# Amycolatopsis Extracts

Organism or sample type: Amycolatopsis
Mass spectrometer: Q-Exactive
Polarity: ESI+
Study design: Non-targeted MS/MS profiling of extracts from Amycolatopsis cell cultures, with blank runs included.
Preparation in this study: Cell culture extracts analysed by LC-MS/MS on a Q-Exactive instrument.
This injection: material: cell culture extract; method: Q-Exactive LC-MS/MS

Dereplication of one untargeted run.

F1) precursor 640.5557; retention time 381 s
107.0855:12[C8H11+] 121.1012:14[C9H13+] 149.0233:15[C8H5O3+] 149.0964:17[C10H13O+] 167.1068:100[C10H15O2+] 185.1173:38[C10H17O3+] 195.1016:57[C11H15O3+] 213.1126:18[C11H17O4+] 437.3989:41[C28H53O3+] 465.3952:25[C29H53O4+]
Annotation?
Ion C38H74NO6+, likely [M+NH4]+ of C38H70O6; structure open.

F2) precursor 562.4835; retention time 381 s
81.0701:12[C6H9+] 95.0856:17[C7H11+] 107.0492:55[C7H7O+] 109.1012:12[C8H13+] 149.0598:35[C9H9O2+] 163.1118:14[C11H15O+] 205.1225:10[C13H17O2+] 249.2578:11[C18H33+] 267.2680:60[C18H35O+] 433.3314:100[C27H45O4+]
Annotation?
Ion C35H64NO4+, likely [M+NH4]+ of C35H60O4; structure open.
Structure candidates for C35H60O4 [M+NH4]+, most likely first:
  3-(3,5-ditert-butyl-4-hydroxyphenyl)propanoyl octadecanoate, CCCCCCCCCCCCCCCCCC(=O)OC(=O)CCc1cc(C(C)(C)C)c(O)c(C(C)(C)C)c1 0.10
  none of these 0.90

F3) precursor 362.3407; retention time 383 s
95.0856:4[C7H11+] 109.1013:4[C8H13+] 123.1166:3[C9H15+] 126.1279:13[C8H16N+] 165.1638:9[C12H21+] 181.1586:15[C12H21O+] 182.1905:9[C12H24N+] 236.2372:6[C16H30N+] 252.2323:4[C16H30NO+] 362.3417:100[precursor]
Which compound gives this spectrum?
Ion C24H44NO+, likely [M+H]+ of C24H43NO; structure open.

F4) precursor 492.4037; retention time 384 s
85.1013:100[C6H13+] 99.1170:10[C7H15+] 141.1639:7[C10H21+] 149.0233:75[C8H5O3+] 167.0334:6[C8H7O4+] 196.2056:2 302.2822:3 363.1707:6 447.3500:7
Which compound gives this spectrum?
Ion C30H54NO4+, likely [M+NH4]+ of C30H50O4; structure open. Likely class: Benzene and substituted derivatives.
Structure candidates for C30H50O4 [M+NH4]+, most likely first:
  Diundecyl phthalate, CCCCCCCCCCCOC(=O)c1ccccc1C(=O)OCCCCCCCCCCC 0.04
  bis(9-methyldecyl) benzene-1,4-dicarboxylate, CC(C)CCCCCCCCOC(=O)c1ccc(C(=O)OCCCCCCCCC(C)C)cc1 0.03
  CCCCCCCCCCCCOC(=O)c1ccc(C(=O)OCCCCCCCCCC)cc1 (in silico) 0.03
  none of these 0.90

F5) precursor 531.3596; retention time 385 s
251.0467:51[C12H12O4P+] 307.1088:60[C16H20O4P+] 363.1722:100[C20H28O4P+] 419.2347:34[C24H36O4P+] 475.2972:12[C28H44O4P+ loss of C4H8] 531.3594:3[precursor]
Which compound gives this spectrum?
Ion C32H52O4P+, likely [M+H]+ of C32H51O4P; structure open. Likely class: Organic phosphoric acids and derivatives.
Structure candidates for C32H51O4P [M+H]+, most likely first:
  CCCCOP(=O)(Oc1ccc(C(C)(C)C)cc1C(C)(C)C)Oc1ccc(C(C)(C)C)cc1C(C)(C)C (in silico) 0.16
  none of these 0.84

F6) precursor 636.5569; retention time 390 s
149.0962:17[C10H13O+] 165.0912:10[C10H13O2+] 229.1588:19[C16H21O+] 247.1689:16[C16H23O2+] 257.1529:9[C17H21O2+] 275.1641:30[C17H23O3+] 293.1742:11[C17H25O4+] 395.3678:21 413.3765:9 517.4614:100[C34H61O3+]
Best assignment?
Ion C39H74NO5+, likely [M+NH4]+ of C39H70O5; structure open.

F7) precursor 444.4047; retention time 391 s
81.0700:4 93.0699:2 97.1011:2 121.1012:11[C9H13+] 139.1118:22[C9H15O+] 149.0963:2 185.1172:14[C10H17O3+] 203.1277:100[C10H19O4+] 315.2527:4[C18H35O4+]
Which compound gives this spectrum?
Composition C26H54NO4+; not identified further. Likely class: Fatty Acyls.

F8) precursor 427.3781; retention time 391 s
81.0700:7[C6H9+] 93.0700:3 97.0648:3 97.1012:4[C7H13+] 111.1168:3 121.1012:18[C9H13+] 139.1118:32[C9H15O+] 149.0963:3 185.1173:12[C10H17O3+] 203.1277:100[C10H19O4+]
What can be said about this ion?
Ion C26H51O4+, likely [M+H]+ of C26H50O4; structure open. Likely class: Fatty Acyls.
Structure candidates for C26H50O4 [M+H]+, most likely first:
  bis (2ethylhexyl) sebacate, CCCCC(CC)COC(=O)CCCCCCCCC(=O)OCC(CC)CCCC 0.23
  Dioctyl sebacate, CCCCCCCCOC(=O)CCCCCCCCC(=O)OCCCCCCCC 0.09
  10-O-(2-ethylhexyl) 1-O-octyl decanedioate, CCCCCCCCOC(=O)CCCCCCCCC(=O)OCC(CC)CCCC 0.05
  bis(6-methylheptyl) decanedioate, CC(C)CCCCCOC(=O)CCCCCCCCC(=O)OCCCCCC(C)C 0.04
  none of these 0.59

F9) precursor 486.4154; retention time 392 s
85.1013:100[C6H13+] 99.0804:20[C6H11O+] 99.1168:18[C7H15+] 101.0234:49[C4H5O3+] 113.1323:10[C8H17+] 127.1481:6[C9H19+] 199.0965:26[C10H15O4+] 217.1074:6[C10H17O5+] 253.2889:14[C18H37+] 447.3459:10
Best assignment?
Ion C28H56NO5+, likely [M+NH4]+ of C28H52O5; structure open.

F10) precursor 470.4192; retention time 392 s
85.1012:16[C6H13+] 99.0441:100[C5H7O2+] 101.0236:4 109.1006:4 155.1068:19[C9H15O2+] 183.1016:97[C10H15O3+] 429.3080:5 447.3470:6 448.3459:5 453.3936:8[C28H53O4+ loss of NH3]
Which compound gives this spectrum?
Formula only (level 4): ion C28H56NO4+; adduct uncertain.

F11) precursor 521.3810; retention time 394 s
81.0700:4[C6H9+] 95.0855:4[C7H11+] 109.1012:5[C8H13+] 127.1117:15[C8H15O+] 155.1430:5[C10H19O+] 327.2530:12[C19H35O4+] 349.2351:11[C19H34NaO4+] 355.2845:23[C21H39O4+] 377.2664:21[C21H38NaO4+] 521.3810:100[precursor]
What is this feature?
Ion C29H54NaO6+, likely [M+Na]+ of C29H54O6; structure open. Likely class: Glycerolipids.

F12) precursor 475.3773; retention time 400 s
83.0856:3 85.1013:75[C6H13+] 99.1169:8[C7H15+] 149.0234:100[C8H5O3+] 167.0341:7[C8H7O4+] 196.2062:4 221.1077:4 432.3509:4 433.3584:10 447.3470:8[C28H47O4+ loss of C2H4]
Annotation?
Composition C30H51O4+; not identified further.
